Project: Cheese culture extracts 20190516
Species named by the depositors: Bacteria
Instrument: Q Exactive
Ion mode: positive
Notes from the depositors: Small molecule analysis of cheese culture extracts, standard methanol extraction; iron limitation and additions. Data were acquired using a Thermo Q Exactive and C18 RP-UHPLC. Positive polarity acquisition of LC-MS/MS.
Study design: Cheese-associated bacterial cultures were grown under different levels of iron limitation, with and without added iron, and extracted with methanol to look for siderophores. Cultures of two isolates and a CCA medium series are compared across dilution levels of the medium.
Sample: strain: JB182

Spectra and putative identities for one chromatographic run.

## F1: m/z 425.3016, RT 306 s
67.055 ... 5 C5H7+
79.054 ... 2
81.070 ... 9 C6H9+
83.061 ... 17 C4H7N2+
84.045 ... 31 C4H6NO+
84.081 ... 17 C5H10N+
93.070 ... 5 C7H9+
95.086 ... 8 C7H11+
101.071 ... 14 C4H9N2O+
102.055 ... 8 C4H8NO2+
107.086 ... 4
109.101 ... 5 C8H13+
121.101 ... 5 C9H13+
123.117 ... 3
129.066 ... 58 C5H9N2O2+
129.102 ... 10 C6H13N2O+
130.050 ... 100 C5H8NO3+
130.086 ... 6 C6H12NO2+
133.102 ... 2
135.117 ... 6 C10H15+
147.077 ... 53 C5H11N2O3+
147.113 ... 5 C6H15N2O2+
149.133 ... 4 C11H17+
159.117 ... 3
161.133 ... 2
173.133 ... 3
243.211 ... 4 C18H27+
261.222 ... 13 C18H29O+
Result: C23H41N2O5+; most likely C23H40N2O5 as [M+H]+. No structure assigned. Class: Carboxylic acids and derivatives. (p = 0.90)

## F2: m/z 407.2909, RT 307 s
67.055 ... 4
79.055 ... 4 C6H7+
81.070 ... 7 C6H9+
83.061 ... 18 C4H7N2+
84.045 ... 32 C4H6NO+
93.070 ... 7 C7H9+
95.086 ... 6 C7H11+
101.071 ... 14 C4H9N2O+
102.055 ... 6 C4H8NO2+
107.086 ... 6 C8H11+
109.101 ... 4 C8H13+
119.086 ... 2 C9H11+
121.101 ... 8 C9H13+
129.066 ... 58 C5H9N2O2+
130.050 ... 100 C5H8NO3+
131.086 ... 2 C10H11+
133.101 ... 3 C10H13+
135.117 ... 7 C10H15+
145.101 ... 3 C11H13+
147.077 ... 51 C5H11N2O3+
147.116 ... 2 C11H15+
149.133 ... 4 C11H17+
159.117 ... 3 C12H15+
163.148 ... 3 C12H19+
173.133 ... 3 C13H17+
243.211 ... 5 C18H27+
261.222 ... 14 C18H29O+
390.265 ... 2
Result: FA 18:3 amide of glutamine, C23H38N2O4, [M+H]+ (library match).

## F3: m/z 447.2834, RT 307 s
84.081 ... 2 C5H10N+
123.053 ... 4 C4H8N2NaO+
124.037 ... 1 C4H7NNaO2+
126.091 ... 4 C7H12NO+
151.048 ... 15 C5H8N2NaO2+
152.032 ... 12 C5H7NNaO3+
169.059 ... 12 C5H10N2NaO3+
189.124 ... 1 C8H17N2O3+
300.230 ... 7 C18H31NNaO+
301.214 ... 1 C18H30NaO2+
319.226 ... 2 C18H32NaO3+
377.206 ... 1 C18H30N2NaO5+ (loss of C5H10)
402.260 ... 2
412.246 ... 1
429.273 ... 12 C23H38N2NaO4+ (loss of H2O)
430.257 ... 7 C23H37NNaO5+ (loss of NH3)
447.284 ... 100 C23H40N2NaO5+ (precursor)
Result: C23H40N2NaO5+; most likely C23H40N2O5 as [M+Na]+. No structure assigned. (p = 0.92)

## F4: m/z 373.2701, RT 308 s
55.018 ... 3
56.050 ... 3
57.070 ... 3
67.055 ... 2
69.070 ... 4
71.086 ... 8 C5H11+
81.070 ... 5 C6H9+
84.045 ... 4 C4H6NO+
84.081 ... 100 C5H10N+
85.089 ... 6
85.101 ... 4 C6H13+
86.097 ... 14 C5H12N+
95.086 ... 5 C7H11+
101.023 ... 7 C4H5O3+
101.108 ... 2
102.091 ... 87 C5H12NO+
119.118 ... 30 C5H15N2O+
129.102 ... 3
140.107 ... 4
155.143 ... 6 C10H19O+
157.134 ... 5 C8H17N2O+
184.097 ... 8 C9H14NO3+
201.124 ... 89 C9H17N2O3+
219.134 ... 4
240.233 ... 4 C15H30NO+
273.254 ... 91 C15H33N2O2+
355.260 ... 54 C19H35N2O4+ (loss of H2O)
373.271 ... 3 C19H37N2O5+ (precursor)
Result: C19H37N2O5+; most likely C19H36N2O5 as [M+H]+. No structure assigned. Class: Fatty Acyls. (p = 0.99).
Chance of each structure for C19H36N2O5 [M+H]+: CCCCCCCCCC(=O)NCCCCCN(O)C(=O)CCC(=O)O (in silico), p=0.17 | other, p=0.83

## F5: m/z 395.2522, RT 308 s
67.055 ... 1
81.070 ... 2
83.061 ... 3
84.045 ... 6 C4H6NO+
95.086 ... 2
101.071 ... 2
102.055 ... 1
109.101 ... 1
129.066 ... 8 C5H9N2O2+
130.050 ... 18 C5H8NO3+
147.077 ... 8 C5H11N2O3+
249.223 ... 1
262.215 ... 1
295.236 ... 100 C15H32N2NaO2+
395.252 ... 23 C19H36N2NaO5+ (precursor)
Result: C19H36N2NaO5+; most likely C19H36N2O5 as [M+Na]+. No structure assigned. This ion alone may not settle the call. (p = 0.92)

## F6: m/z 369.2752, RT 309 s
84.081 ... 35 C5H10N+
126.091 ... 100 C7H12NO+
129.102 ... 1
130.086 ... 1
143.118 ... 7 C7H15N2O+
189.124 ... 30 C8H17N2O3+
351.265 ... 2
369.277 ... 1 C20H37N2O4+ (precursor)
Result: C20H37N2O4+; most likely C20H36N2O4 as [M+H]+. No structure assigned. Class: Carboxylic acids and derivatives. (p = 0.87)

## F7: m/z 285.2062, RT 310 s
55.055 ... 14 C4H7+
67.055 ... 41 C5H7+
69.070 ... 22 C5H9+
71.086 ... 82 C5H11+
79.055 ... 15 C6H7+
81.070 ... 65 C6H9+
83.086 ... 18 C6H11+
91.054 ... 23 C7H7+
93.070 ... 37 C7H9+
95.086 ... 62 C7H11+
99.081 ... 100 C6H11O+
105.070 ... 12 C8H9+
107.050 ... 11 C7H7O+
107.086 ... 25 C8H11+
109.101 ... 36 C8H13+
119.086 ... 17 C9H11+
121.101 ... 44 C9H13+
123.117 ... 16 C9H15+
133.101 ... 39 C10H13+
135.081 ... 17 C9H11O+
135.117 ... 13 C10H15+
151.112 ... 24 C10H15O+
189.164 ... 26 C14H21+ (loss of C2H8O4)
203.180 ... 22 C15H23+ (loss of CH6O4)
225.185 ... 28 C14H25O2+ (loss of C2H4O2)
231.175 ... 10 C16H23O+ (loss of 3 H2O)
249.185 ... 31 C16H25O2+ (loss of 2 H2O)
267.197 ... 11
Result: Composition C16H29O4+; not identified further. (p = 0.99)

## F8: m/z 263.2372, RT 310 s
57.070 ... 10
67.055 ... 23
69.070 ... 9
70.065 ... 10
71.086 ... 8
81.070 ... 53 C6H9+
83.086 ... 10 C6H11+
91.054 ... 8 C7H7+
93.070 ... 16 C7H9+
95.086 ... 59 C7H11+
105.070 ... 10 C8H9+
107.086 ... 15 C8H11+
109.101 ... 39 C8H13+
119.086 ... 14 C9H11+
121.101 ... 19 C9H13+
123.117 ... 20 C9H15+
133.101 ... 19 C10H13+
135.117 ... 16 C10H15+
137.133 ... 8 C10H17+
147.117 ... 18 C11H15+
149.133 ... 15 C11H17+
161.133 ... 18 C12H17+
163.148 ... 11 C12H19+
165.164 ... 8 C12H21+ (loss of C6H10O)
175.148 ... 12 C13H19+ (loss of C5H12O)
189.164 ... 7 C14H21+ (loss of C4H10O)
245.227 ... 59 C18H29+ (loss of H2O)
263.237 ... 100 C18H31O+ (precursor)
Result: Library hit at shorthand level: FA 18:2 | C18H32O2 | [M+H-H2O]+. Belongs to fatty acid.

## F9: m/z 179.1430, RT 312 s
55.055 ... 3 C4H7+
57.034 ... 5 C3H5O+
57.070 ... 3 C4H9+
67.055 ... 9 C5H7+
69.070 ... 5 C5H9+
71.049 ... 5 C4H7O+
79.054 ... 10 C6H7+
81.070 ... 22 C6H9+ (loss of C6H10O)
83.049 ... 4 C5H7O+ (loss of C7H12)
91.054 ... 14 C7H7+ (loss of C5H12O)
93.070 ... 17 C7H9+ (loss of C5H10O)
95.049 ... 3 C6H7O+ (loss of C6H12)
95.086 ... 32 C7H11+ (loss of C5H8O)
97.065 ... 5 C6H9O+ (loss of C6H10)
105.070 ... 18 C8H9+ (loss of C4H10O)
107.086 ... 8 C8H11+ (loss of C4H8O)
109.065 ... 4 C7H9O+ (loss of C5H10)
109.101 ... 7 C8H13+ (loss of C4H6O)
119.086 ... 49 C9H11+ (loss of C3H8O)
121.101 ... 11 C9H13+ (loss of C3H6O)
123.080 ... 5 C8H11O+ (loss of C4H8)
133.101 ... 26 C10H13+ (loss of C2H6O)
135.117 ... 25 C10H15+ (loss of C2H4O)
137.096 ... 6 C9H13O+ (loss of C3H6)
137.133 ... 4 C10H17+ (loss of C2H2O)
161.097 ... 4
161.133 ... 50 C12H17+ (loss of H2O)
179.143 ... 100 C12H19O+ (precursor)
Result: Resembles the [M+H-2H2O]+ spectrum of 12-Hydroxy lauric acid (O=C(O)CCCCCCCCCCCO, m/z 181.1587); the precursor differs by -H2. That gives C12H19O+. Treat the relationship as a lead only.

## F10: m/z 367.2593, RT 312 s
67.055 ... 2
81.070 ... 1
84.081 ... 42 C5H10N+
95.049 ... 1
95.086 ... 3
126.091 ... 100 C7H12NO+
129.102 ... 1
130.086 ... 1
143.118 ... 6 C7H15N2O+
161.133 ... 2
179.143 ... 3
189.124 ... 21 C8H17N2O3+
196.170 ... 2
349.249 ... 3
367.259 ... 3 C20H35N2O4+ (precursor)
Result: C20H35N2O4+; most likely C20H34N2O4 as [M+H]+. No structure assigned. Class: Carboxylic acids and derivatives. (p = 0.94)

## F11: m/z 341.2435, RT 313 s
55.055 ... 2
57.070 ... 2
67.055 ... 2
69.070 ... 3
70.066 ... 2
81.070 ... 4
83.061 ... 15 C4H7N2+
83.086 ... 3
84.045 ... 25 C4H6NO+
93.070 ... 2
95.086 ... 8 C7H11+
97.101 ... 3
101.071 ... 9 C4H9N2O+
102.055 ... 3
107.086 ... 1
109.101 ... 3
111.117 ... 2
113.071 ... 2
121.101 ... 5 C9H13+
129.066 ... 38 C5H9N2O2+
130.050 ... 100 C5H8NO3+
135.117 ... 3
147.077 ... 34 C5H11N2O3+
159.077 ... 3
177.164 ... 5 C13H21+
195.174 ... 5 C13H23O+
212.201 ... 5 C13H26NO+
341.244 ... 3 C18H33N2O4+ (precursor)
Result: C18H33N2O4+; most likely C18H32N2O4 as [M+H]+. No structure assigned. Class: Carboxylic acids and derivatives. (p = 0.94)

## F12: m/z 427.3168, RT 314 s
67.055 ... 3
69.070 ... 3
81.070 ... 6 C6H9+
83.061 ... 14 C4H7N2+
83.086 ... 3
84.045 ... 26 C4H6NO+
93.070 ... 2
95.086 ... 5 C7H11+
97.101 ... 2
101.071 ... 11 C4H9N2O+
102.055 ... 8 C4H8NO2+
107.086 ... 2
109.101 ... 3
121.101 ... 2
123.117 ... 2
129.066 ... 50 C5H9N2O2+
130.050 ... 100 C5H8NO3+
135.117 ... 2
147.077 ... 40 C5H11N2O3+
149.132 ... 2
163.148 ... 1
166.054 ... 2
245.227 ... 2
263.237 ... 5 C18H31O+
280.264 ... 2
363.272 ... 2
392.280 ... 2
409.306 ... 6 C23H41N2O4+ (loss of H2O)
Result: C23H43N2O5+; most likely C23H42N2O5 as [M+H]+. No structure assigned. Class: Carboxylic acids and derivatives. (p = 0.95)

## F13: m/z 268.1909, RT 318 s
55.055 ... 5 C4H7+
57.034 ... 2
67.055 ... 25 C5H7+
69.070 ... 3
72.081 ... 100 C4H10N+
79.054 ... 2
81.070 ... 18 C6H9+
83.049 ... 2
83.086 ... 1
91.054 ... 2
93.070 ... 3
98.060 ... 2
105.070 ... 3
107.085 ... 3
109.101 ... 3
116.071 ... 4 C5H10NO2+
118.086 ... 75 C5H12NO2+
123.117 ... 6 C9H15+
126.091 ... 4 C7H12NO+
133.101 ... 11 C10H13+
151.112 ... 6 C10H15O+
222.185 ... 47 C14H24NO+ (loss of CH2O2)
226.216 ... 2
250.181 ... 1
268.191 ... 14 C15H26NO3+ (precursor)
Result: C15H26NO3+; most likely C15H25NO3 as [M+H]+. No structure assigned. (p = 0.78)

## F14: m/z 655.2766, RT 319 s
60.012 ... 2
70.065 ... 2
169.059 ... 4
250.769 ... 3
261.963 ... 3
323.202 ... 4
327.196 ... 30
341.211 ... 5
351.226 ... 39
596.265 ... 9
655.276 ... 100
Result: No confident match or formula.

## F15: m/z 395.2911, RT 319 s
57.070 ... 4
67.055 ... 9 C5H7+
81.070 ... 12 C6H9+
83.061 ... 15 C4H7N2+
83.086 ... 3
84.045 ... 30 C4H6NO+
84.081 ... 3
93.070 ... 4
95.086 ... 14 C7H11+
101.071 ... 12 C4H9N2O+
102.055 ... 6 C4H8NO2+
107.086 ... 3
109.101 ... 9 C8H13+
119.086 ... 3
121.101 ... 4
123.117 ... 3
126.091 ... 5 C7H12NO+
129.066 ... 52 C5H9N2O2+
130.050 ... 100 C5H8NO3+
133.101 ... 5 C10H13+
135.117 ... 3
147.077 ... 45 C5H11N2O3+
147.117 ... 3
149.133 ... 3
161.133 ... 4
231.211 ... 8 C17H27+
249.222 ... 10 C17H29O+
266.248 ... 4
Result: C22H39N2O4+; most likely C22H38N2O4 as [M+H]+. No structure assigned. (p = 0.90)

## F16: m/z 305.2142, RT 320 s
55.055 ... 22 C4H7+
57.070 ... 22 C4H9+
61.011 ... 23 C2H5S+
65.006 ... 40 CH5OS+
67.055 ... 17 C5H7+
69.070 ... 61 C5H9+
71.086 ... 13 C5H11+
75.027 ... 25 C3H7S+
81.070 ... 38 C6H9+
83.086 ... 49 C6H11+
89.042 ... 15 C4H9S+
93.070 ... 15 C7H9+
95.086 ... 34 C7H11+
97.101 ... 44 C7H13+
107.086 ... 19 C8H11+
109.101 ... 25 C8H13+
111.117 ... 15 C8H15+
121.101 ... 30 C9H13+
123.117 ... 18 C9H15+
133.101 ... 15 C10H13+
135.117 ... 24 C10H15+
147.117 ... 13 C11H15+
149.133 ... 16 C11H17+
203.179 ... 24 C15H23+
205.195 ... 21 C15H25+
221.190 ... 15 C15H25O+ (loss of CH8O2S)
269.194 ... 15 C16H29OS+ (loss of 2 H2O)
287.204 ... 100 C16H31O2S+ (loss of H2O)
Result: C16H33O3S+; most likely C16H32O3S as [M+H]+. No structure assigned. (p = 0.92)

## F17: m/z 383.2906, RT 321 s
57.070 ... 1
67.055 ... 3
69.070 ... 3
81.070 ... 5 C6H9+
83.061 ... 15 C4H7N2+
83.086 ... 5 C6H11+
84.045 ... 28 C4H6NO+
93.070 ... 2
95.086 ... 4
97.101 ... 2
101.071 ... 11 C4H9N2O+
102.055 ... 3
107.086 ... 2
109.101 ... 2
111.081 ... 2
121.101 ... 8 C9H13+
123.117 ... 2
129.066 ... 45 C5H9N2O2+
130.050 ... 100 C5H8NO3+
135.117 ... 6 C10H15+
137.133 ... 2
147.077 ... 40 C5H11N2O3+
149.133 ... 2
219.211 ... 5 C16H27+
237.222 ... 6 C16H29O+
254.248 ... 5 C16H32NO+
366.264 ... 2
383.291 ... 3 C21H39N2O4+ (precursor)
Result: Composition C21H39N2O4+; not identified further. Class: Carboxylic acids and derivatives. (p = 1.00)

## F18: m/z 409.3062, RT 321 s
67.055 ... 4 C5H7+
69.070 ... 2
81.070 ... 7 C6H9+
83.061 ... 14 C4H7N2+
83.086 ... 2
84.045 ... 25 C4H6NO+
93.070 ... 2
95.086 ... 7 C7H11+
101.071 ... 11 C4H9N2O+
102.055 ... 6 C4H8NO2+
107.086 ... 2
109.101 ... 4 C8H13+
121.101 ... 2
123.117 ... 3
129.066 ... 51 C5H9N2O2+
130.050 ... 100 C5H8NO3+
133.101 ... 1
135.117 ... 1
137.133 ... 1
147.077 ... 44 C5H11N2O3+
147.116 ... 1
149.133 ... 2
163.148 ... 1
245.227 ... 4
263.237 ... 9 C18H31O+
280.264 ... 2
392.280 ... 2
409.306 ... 2 C23H41N2O4+ (precursor)
Result: C23H41N2O4+; most likely C23H40N2O4 as [M+H]+. No structure assigned. (p = 0.93)

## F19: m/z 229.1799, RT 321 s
55.055 ... 4 C4H7+
57.034 ... 33 C3H5O+
57.070 ... 40 C4H9+
67.055 ... 11 C5H7+
69.070 ... 7 C5H9+
70.065 ... 1
71.086 ... 69 C5H11+
73.065 ... 1
74.060 ... 1
75.044 ... 1
81.070 ... 40 C6H9+
83.049 ... 1
83.086 ... 4 C6H11+
85.065 ... 2
85.101 ... 45 C6H13+
89.060 ... 15
95.086 ... 51 C7H11+
97.101 ... 2
101.060 ... 1
103.075 ... 10 C5H11O2+
117.091 ... 3 C6H13O2+
135.117 ... 1
137.133 ... 8 C10H17+ (loss of C3H8O3)
155.143 ... 32 C10H19O+ (loss of C3H6O2)
173.154 ... 18 C10H21O2+ (loss of C3H4O)
191.164 ... 1
214.180 ... 1
229.180 ... 100 C13H25O3+ (precursor)
Result: [M+H-H2O]+ of MG 10:0, C13H26O4. (p = 0.94)

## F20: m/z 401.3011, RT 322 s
67.055 ... 2
69.070 ... 3
81.070 ... 5 C6H9+
83.061 ... 13 C4H7N2+
83.086 ... 3
84.045 ... 23 C4H6NO+
93.070 ... 3
95.086 ... 4
97.101 ... 2
101.071 ... 11 C4H9N2O+
102.055 ... 5 C4H8NO2+
107.086 ... 2
111.081 ... 3
121.101 ... 7 C9H13+
123.117 ... 2
129.066 ... 54 C5H9N2O2+
130.050 ... 100 C5H8NO3+
135.117 ... 6 C10H15+
137.133 ... 2
147.077 ... 48 C5H11N2O3+
149.133 ... 3
205.098 ... 7 C11H13N2O2+
219.211 ... 6 C16H27+
237.221 ... 11 C16H29O+
254.248 ... 6 C16H32NO+
365.280 ... 3
366.264 ... 5 C21H36NO4+ (loss of H2O + NH3)
383.291 ... 16 C21H39N2O4+ (loss of H2O)
Result: C21H41N2O5+; most likely C21H40N2O5 as [M+H]+. No structure assigned. (p = 0.99).
Chance of each structure for C21H40N2O5 [M+H]+: CCCCCCCCC(O)CCCCCCC(=O)NC(CCC(N)=O)C(=O)O (in silico), p=0.09 | 3-hydroxyhexadecanoyl glutamine, CCCCCCCCCCCCCC(O)CC(=O)NC(CCC(N)=O)C(=O)O (in silico), p=0.07 | NC(=O)CCC(NC(=O)CCCCCCCCCCCCCCCO)C(=O)O (in silico), p=0.05 | other, p=0.79

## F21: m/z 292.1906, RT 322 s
57.070 ... 14 C4H9+ from *CCCC
103.054 ... 1 C8H7+
109.101 ... 1 C8H13+
120.081 ... 100 C8H10N+ phenylalanine immonium
127.112 ... 4 C8H15O+ from *C(=O)CCCCCCC
131.049 ... 2 C9H7O+
149.060 ... 3 C9H9O2+ from *C(Cc1ccccc1)C(=O)O
166.086 ... 60 C9H12NO2+ from *NC(Cc1ccccc1)C(=O)O
292.189 ... 4 C17H26NO3+ (precursor)
Result: [M+H]+, C17H25NO3, CCCCCCCC(=O)NC(Cc1ccccc1)C(=O)O, Phe-C8:0 [level 2]

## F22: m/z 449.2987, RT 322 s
84.081 ... 1 C5H10N+
123.053 ... 4 C4H8N2NaO+
124.037 ... 1 C4H7NNaO2+
126.091 ... 2 C7H12NO+
151.048 ... 14 C5H8N2NaO2+
152.032 ... 13 C5H7NNaO3+
169.059 ... 14 C5H10N2NaO3+
189.124 ... 1 C8H17N2O3+
302.246 ... 8 C18H33NNaO+
321.241 ... 2 C18H34NaO3+
404.278 ... 2 C22H39NNaO4+ (loss of CH3NO)
414.263 ... 1
431.288 ... 13 C23H40N2NaO4+ (loss of H2O)
432.273 ... 8 C23H39NNaO5+ (loss of NH3)
449.299 ... 100 C23H42N2NaO5+ (precursor)
Result: C23H42N2NaO5+; most likely C23H42N2O5 as [M+Na]+. No structure assigned. Class: Carboxylic acids and derivatives. (p = 0.90).
Chance of each structure for C23H42N2O5 [M+Na]+: CCCCCCCCCC(=O)CCCCCCCC(=O)NC(CCC(N)=O)C(=O)O (in silico), p=0.04 | CCCCCCCC(=O)CCCCCCCCCC(=O)NC(CCC(N)=O)C(=O)O (in silico), p=0.03 | CCCCCCCCC(=O)CCCCCCCCC(=O)NC(CCC(N)=O)C(=O)O (in silico), p=0.03 | other, p=0.90
